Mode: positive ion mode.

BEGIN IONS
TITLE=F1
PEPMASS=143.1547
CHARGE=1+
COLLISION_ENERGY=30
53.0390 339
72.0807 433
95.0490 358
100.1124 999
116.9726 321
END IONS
Ion formula C8H19N2+; adduct and structure open. Observed at 600 s.
Fragment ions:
  100.1124 C6H14N+ (C2H5N lost)
  72.0807 C4H10N+ (C4H9N lost)
  53.0390 C4H5+ (C4H14N2 lost)

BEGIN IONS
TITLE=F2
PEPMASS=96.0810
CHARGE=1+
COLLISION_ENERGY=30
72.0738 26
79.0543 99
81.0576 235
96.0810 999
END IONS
Likely formula C6H9N ([M+H]+, ion C6H10N+). Observed at 600 s.
Fragment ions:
  96.0810 precursor
  79.0543 C6H7+ (NH3 lost)
Ranked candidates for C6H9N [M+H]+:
  2,5-Dimethyl-1H-pyrrole, Cc1ccc(C)[nH]1 0.47
  2,4-dimethyl-1H-pyrrole, Cc1c[nH]c(C)c1 0.08
  2,3-dimethyl-1H-pyrrole, Cc1cc[nH]c1C 0.03
  other 0.42

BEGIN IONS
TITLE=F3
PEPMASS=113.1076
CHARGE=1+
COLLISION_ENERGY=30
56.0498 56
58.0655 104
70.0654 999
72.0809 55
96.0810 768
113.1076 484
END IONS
Ion formula C6H13N2+; adduct and structure open. Observed at 601 s.
Fragment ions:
  113.1076 precursor
  96.0810 C6H10N+ (NH3 lost)
  72.0809 C4H10N+ (C2H3N lost)
  70.0654 C4H8N+ (C2H5N lost)
  58.0655 C3H8N+ (C3H5N lost)
  56.0498 C3H6N+ (C3H7N lost)

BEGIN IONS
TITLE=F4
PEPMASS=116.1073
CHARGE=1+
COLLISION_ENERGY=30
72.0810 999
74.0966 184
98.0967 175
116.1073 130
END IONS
Ion formula C6H14NO+; adduct and structure open. Observed at 601 s.
Fragment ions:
  116.1073 precursor
  98.0967 C6H12N+ (H2O lost)
  74.0966 C4H12N+ (C2H2O lost)
  72.0810 C4H10N+ (C2H4O lost)

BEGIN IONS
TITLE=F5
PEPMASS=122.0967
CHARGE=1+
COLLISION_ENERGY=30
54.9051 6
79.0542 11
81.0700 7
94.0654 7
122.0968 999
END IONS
Ion formula C8H12N+; adduct and structure open. Observed at 602 s.
Fragment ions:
  122.0968 precursor
  94.0654 C6H8N+ (C2H4 lost)
  81.0700 C6H9+ (C2H3N lost)
  79.0542 C6H7+ (C2H5N lost)

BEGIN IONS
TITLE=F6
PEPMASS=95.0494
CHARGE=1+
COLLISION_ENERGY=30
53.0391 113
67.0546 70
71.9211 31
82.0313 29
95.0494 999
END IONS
Ion formula C6H7O+; adduct and structure open. Observed at 602 s.
Fragment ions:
  95.0494 precursor
  67.0546 C5H7+ (CO lost)
  53.0391 C4H5+ (C2H2O lost)
Ranked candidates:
  2-ethynylbut-3-enal, C#CC(C=C)C=O as [M+H]+ 0.07
  5-Methylfurfuryl alcohol, Cc1ccc(CO)o1 as [M+H-H2O]+ 0.04
  other 0.89

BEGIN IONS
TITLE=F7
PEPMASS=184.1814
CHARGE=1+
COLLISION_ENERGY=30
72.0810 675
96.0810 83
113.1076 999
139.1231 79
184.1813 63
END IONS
Ion formula C10H22N3+; adduct and structure open. Observed at 603 s.
Fragment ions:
  184.1813 precursor
  139.1231 C8H15N2+ (C2H7N lost)
  113.1076 C6H13N2+ (C4H9N lost)
  96.0810 C6H10N+ (C4H12N2 lost)
  72.0810 C4H10N+

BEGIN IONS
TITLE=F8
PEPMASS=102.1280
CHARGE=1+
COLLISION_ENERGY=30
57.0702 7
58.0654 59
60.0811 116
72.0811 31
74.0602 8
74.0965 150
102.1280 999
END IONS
Ion formula C6H16N+; adduct and structure open. Likely class: Organonitrogen compounds. Observed at 603 s.
Fragment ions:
  102.1280 precursor
  74.0965 C4H12N+ (C2H4 lost)
  72.0811 C4H10N+ (C2H6 lost)
  60.0811 C3H10N+ (C3H6 lost)
  58.0654 C3H8N+ (C3H8 lost)
  57.0702 C4H9+ (C2H7N lost)

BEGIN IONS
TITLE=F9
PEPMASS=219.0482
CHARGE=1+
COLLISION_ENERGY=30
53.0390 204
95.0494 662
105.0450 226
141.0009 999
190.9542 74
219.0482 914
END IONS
Likely formula C12H10O2S ([M+H]+, ion C12H11O2S+). Observed at 604 s.
Fragment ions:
  219.0482 precursor
  141.0009 C6H5O2S+ (C6H6 lost)
  95.0494 C6H7O+
  53.0390 C4H5+
Ranked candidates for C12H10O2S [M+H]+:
  Diphenylsulfone, O=S(=O)(c1ccccc1)c1ccccc1 0.47
  other 0.53

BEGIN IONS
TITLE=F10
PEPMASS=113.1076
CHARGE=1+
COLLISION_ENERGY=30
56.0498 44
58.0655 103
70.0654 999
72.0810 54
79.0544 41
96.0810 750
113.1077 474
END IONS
Ion formula C6H13N2+; adduct and structure open. Observed at 604 s.
Fragment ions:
  113.1077 precursor
  96.0810 C6H10N+ (NH3 lost)
  72.0810 C4H10N+ (C2H3N lost)
  70.0654 C4H8N+ (C2H5N lost)
  58.0655 C3H8N+ (C3H5N lost)
  56.0498 C3H6N+ (C3H7N lost)

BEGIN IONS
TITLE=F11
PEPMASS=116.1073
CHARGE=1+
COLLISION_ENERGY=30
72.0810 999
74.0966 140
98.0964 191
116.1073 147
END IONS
Ion formula C6H14NO+; adduct and structure open. Observed at 604 s.
Fragment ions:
  116.1073 precursor
  98.0964 C6H12N+ (H2O lost)
  74.0966 C4H12N+ (C2H2O lost)
  72.0810 C4H10N+ (C2H4O lost)

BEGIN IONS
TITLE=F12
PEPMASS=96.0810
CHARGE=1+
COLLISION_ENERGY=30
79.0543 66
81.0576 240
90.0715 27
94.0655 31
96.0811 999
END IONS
Likely formula C6H9N ([M+H]+, ion C6H10N+). Observed at 605 s.
Fragment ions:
  96.0811 precursor
  79.0543 C6H7+ (NH3 lost)
Ranked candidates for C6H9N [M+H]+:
  2,5-Dimethyl-1H-pyrrole, Cc1ccc(C)[nH]1 0.47
  2,4-dimethyl-1H-pyrrole, Cc1c[nH]c(C)c1 0.06
  2,3-dimethyl-1H-pyrrole, Cc1cc[nH]c1C 0.05
  3,4-dimethyl-1H-pyrrole, Cc1c[nH]cc1C 0.03
  other 0.39

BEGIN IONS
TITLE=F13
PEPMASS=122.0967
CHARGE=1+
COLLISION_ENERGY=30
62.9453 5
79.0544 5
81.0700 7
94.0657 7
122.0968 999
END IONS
Ion formula C8H12N+; adduct and structure open. Observed at 605 s.
Fragment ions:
  122.0968 precursor
  94.0657 C6H8N+ (C2H4 lost)
  81.0700 C6H9+ (C2H3N lost)
  79.0544 C6H7+ (C2H5N lost)

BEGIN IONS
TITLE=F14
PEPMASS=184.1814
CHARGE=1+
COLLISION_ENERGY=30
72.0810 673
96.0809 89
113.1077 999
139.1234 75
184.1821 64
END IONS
Ion formula C10H22N3+; adduct and structure open. Observed at 606 s.
Fragment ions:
  184.1821 precursor
  139.1234 C8H15N2+ (C2H7N lost)
  113.1077 C6H13N2+ (C4H9N lost)
  96.0809 C6H10N+ (C4H12N2 lost)
  72.0810 C4H10N+

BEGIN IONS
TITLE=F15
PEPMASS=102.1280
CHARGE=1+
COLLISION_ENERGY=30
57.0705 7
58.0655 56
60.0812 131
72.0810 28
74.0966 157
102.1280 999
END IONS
Ion formula C6H16N+; adduct and structure open. Likely class: Organonitrogen compounds. Observed at 607 s.
Fragment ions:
  102.1280 precursor
  74.0966 C4H12N+ (C2H4 lost)
  72.0810 C4H10N+ (C2H6 lost)
  60.0812 C3H10N+ (C3H6 lost)
  58.0655 C3H8N+ (C3H8 lost)
  57.0705 C4H9+ (C2H7N lost)

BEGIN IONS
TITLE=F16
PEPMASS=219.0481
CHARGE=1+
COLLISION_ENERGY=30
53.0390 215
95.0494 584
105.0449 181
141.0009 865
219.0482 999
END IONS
Ion formula C12H11O2S+; adduct and structure open. Likely class: Benzene and substituted derivatives. Observed at 607 s.
Fragment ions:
  219.0482 precursor
  141.0009 C6H5O2S+ (C6H6 lost)
  95.0494 C6H7O+
  53.0390 C4H5+

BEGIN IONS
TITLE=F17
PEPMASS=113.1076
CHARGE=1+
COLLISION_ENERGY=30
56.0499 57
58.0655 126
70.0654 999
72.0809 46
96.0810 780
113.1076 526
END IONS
Ion formula C6H13N2+; adduct and structure open. Observed at 607 s.
Fragment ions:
  113.1076 precursor
  96.0810 C6H10N+ (NH3 lost)
  72.0809 C4H10N+ (C2H3N lost)
  70.0654 C4H8N+ (C2H5N lost)
  58.0655 C3H8N+ (C3H5N lost)
  56.0499 C3H6N+ (C3H7N lost)

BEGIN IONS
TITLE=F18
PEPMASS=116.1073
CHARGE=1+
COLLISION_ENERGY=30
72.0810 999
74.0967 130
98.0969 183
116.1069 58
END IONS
Ion formula C6H14NO+; adduct and structure open. Observed at 608 s.
Fragment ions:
  116.1069 precursor
  98.0969 C6H12N+ (H2O lost)
  74.0967 C4H12N+ (C2H2O lost)
  72.0810 C4H10N+ (C2H4O lost)

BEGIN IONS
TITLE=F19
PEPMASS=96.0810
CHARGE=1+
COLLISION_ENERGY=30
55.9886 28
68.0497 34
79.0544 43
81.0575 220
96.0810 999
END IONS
Likely formula C6H9N ([M+H]+, ion C6H10N+). Observed at 610 s.
Fragment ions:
  96.0810 precursor
  79.0544 C6H7+ (NH3 lost)
  68.0497 C4H6N+ (C2H4 lost)
Ranked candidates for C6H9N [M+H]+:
  2,5-Dimethyl-1H-pyrrole, Cc1ccc(C)[nH]1 0.47
  2,4-dimethyl-1H-pyrrole, Cc1c[nH]c(C)c1 0.06
  2,3-dimethyl-1H-pyrrole, Cc1cc[nH]c1C 0.05
  3,4-dimethyl-1H-pyrrole, Cc1c[nH]cc1C 0.03
  other 0.39

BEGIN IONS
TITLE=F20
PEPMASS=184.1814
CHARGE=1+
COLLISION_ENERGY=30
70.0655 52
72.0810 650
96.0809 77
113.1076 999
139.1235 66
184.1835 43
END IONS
Ion formula C10H22N3+; adduct and structure open. Observed at 610 s.
Fragment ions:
  184.1835 precursor
  139.1235 C8H15N2+ (C2H7N lost)
  113.1076 C6H13N2+ (C4H9N lost)
  96.0809 C6H10N+ (C4H12N2 lost)
  72.0810 C4H10N+
  70.0655 C4H8N+

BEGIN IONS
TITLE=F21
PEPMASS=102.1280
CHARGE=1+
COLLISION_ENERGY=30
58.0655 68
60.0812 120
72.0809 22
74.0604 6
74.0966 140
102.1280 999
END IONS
Ion formula C6H16N+; adduct and structure open. Likely class: Organonitrogen compounds. Observed at 610 s.
Fragment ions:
  102.1280 precursor
  74.0966 C4H12N+ (C2H4 lost)
  72.0809 C4H10N+ (C2H6 lost)
  60.0812 C3H10N+ (C3H6 lost)
  58.0655 C3H8N+ (C3H8 lost)

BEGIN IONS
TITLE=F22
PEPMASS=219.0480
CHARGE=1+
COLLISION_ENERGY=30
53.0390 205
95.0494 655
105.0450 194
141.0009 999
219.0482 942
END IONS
Likely formula C12H10O2S ([M+H]+, ion C12H11O2S+). Likely class: Benzene and substituted derivatives. Observed at 610 s.
Fragment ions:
  219.0482 precursor
  141.0009 C6H5O2S+ (C6H6 lost)
  95.0494 C6H7O+
  53.0390 C4H5+
Ranked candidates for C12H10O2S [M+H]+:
  Diphenylsulfone, O=S(=O)(c1ccccc1)c1ccccc1 0.47
  other 0.53

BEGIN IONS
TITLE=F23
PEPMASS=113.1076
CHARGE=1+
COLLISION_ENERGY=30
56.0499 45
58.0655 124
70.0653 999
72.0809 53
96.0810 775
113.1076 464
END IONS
Ion formula C6H13N2+; adduct and structure open. Observed at 611 s.
Fragment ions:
  113.1076 precursor
  96.0810 C6H10N+ (NH3 lost)
  72.0809 C4H10N+ (C2H3N lost)
  70.0653 C4H8N+ (C2H5N lost)
  58.0655 C3H8N+ (C3H5N lost)
  56.0499 C3H6N+ (C3H7N lost)

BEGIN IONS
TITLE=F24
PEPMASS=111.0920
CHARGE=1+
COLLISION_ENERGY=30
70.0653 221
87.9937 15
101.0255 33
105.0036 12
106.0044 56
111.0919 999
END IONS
Ion formula C6H11N2+; adduct and structure open. Observed at 611 s.
Fragment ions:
  111.0919 precursor
  70.0653 C4H8N+ (C2H3N lost)

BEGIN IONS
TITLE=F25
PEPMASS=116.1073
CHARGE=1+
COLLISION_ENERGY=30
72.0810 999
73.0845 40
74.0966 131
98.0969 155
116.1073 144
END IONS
Ion formula C6H14NO+; adduct and structure open. Observed at 611 s.
Fragment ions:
  116.1073 precursor
  98.0969 C6H12N+ (H2O lost)
  74.0966 C4H12N+ (C2H2O lost)
  72.0810 C4H10N+ (C2H4O lost)

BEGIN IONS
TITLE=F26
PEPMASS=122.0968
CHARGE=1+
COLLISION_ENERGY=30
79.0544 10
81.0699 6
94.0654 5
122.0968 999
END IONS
Ion formula C8H12N+; adduct and structure open. Observed at 612 s.
Fragment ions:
  122.0968 precursor
  94.0654 C6H8N+ (C2H4 lost)
  81.0699 C6H9+ (C2H3N lost)
  79.0544 C6H7+ (C2H5N lost)

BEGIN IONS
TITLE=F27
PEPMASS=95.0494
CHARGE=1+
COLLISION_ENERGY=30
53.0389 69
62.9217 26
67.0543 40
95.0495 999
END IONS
Ion formula C6H7O+; adduct and structure open. Observed at 612 s.
Fragment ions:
  95.0495 precursor
  67.0543 C5H7+ (CO lost)
  53.0389 C4H5+ (C2H2O lost)
Ranked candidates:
  2-methyltricyclo[1.1.0.02,4]butane-1-carbaldehyde, CC12C3C1C32C=O as [M+H]+ 0.07
  2-ethynylbut-3-enal, C#CC(C=C)C=O as [M+H]+ 0.07
  5-Methylfurfuryl alcohol, Cc1ccc(CO)o1 as [M+H-H2O]+ 0.05
  other 0.81

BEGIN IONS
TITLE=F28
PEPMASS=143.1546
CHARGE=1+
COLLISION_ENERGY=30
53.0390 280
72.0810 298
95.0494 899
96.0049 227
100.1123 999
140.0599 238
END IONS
Ion formula C8H19N2+; adduct and structure open. Observed at 613 s.
Fragment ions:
  100.1123 C6H14N+ (C2H5N lost)
  72.0810 C4H10N+ (C4H9N lost)
  53.0390 C4H5+ (C4H14N2 lost)

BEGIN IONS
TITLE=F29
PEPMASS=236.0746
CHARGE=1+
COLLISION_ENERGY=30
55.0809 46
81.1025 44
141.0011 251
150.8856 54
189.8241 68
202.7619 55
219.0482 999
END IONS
Ion formula C12H14NO2S+; adduct and structure open. Observed at 613 s.
Fragment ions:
  219.0482 C12H11O2S+ (NH3 lost)
  141.0011 C6H5O2S+ (C6H9N lost)

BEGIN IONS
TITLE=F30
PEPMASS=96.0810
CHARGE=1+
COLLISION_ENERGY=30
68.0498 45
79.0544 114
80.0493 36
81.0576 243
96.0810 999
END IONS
Likely formula C6H9N ([M+H]+, ion C6H10N+). Observed at 613 s.
Fragment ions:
  96.0810 precursor
  80.0493 C5H6N+ (CH4 lost)
  79.0544 C6H7+ (NH3 lost)
  68.0498 C4H6N+ (C2H4 lost)
Ranked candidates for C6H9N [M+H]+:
  2,5-Dimethyl-1H-pyrrole, Cc1ccc(C)[nH]1 0.47
  2,4-dimethyl-1H-pyrrole, Cc1c[nH]c(C)c1 0.06
  2,3-dimethyl-1H-pyrrole, Cc1cc[nH]c1C 0.05
  3,4-dimethyl-1H-pyrrole, Cc1c[nH]cc1C 0.03
  other 0.39

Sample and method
Organism: Homo sapiens
MS platform: Thermo Q Exactive Plus Orbitrap
Sample: time: time point 1; method: HILIC, positive mode; material: jejunum lumen supernatant; factor: Time point 1
Title: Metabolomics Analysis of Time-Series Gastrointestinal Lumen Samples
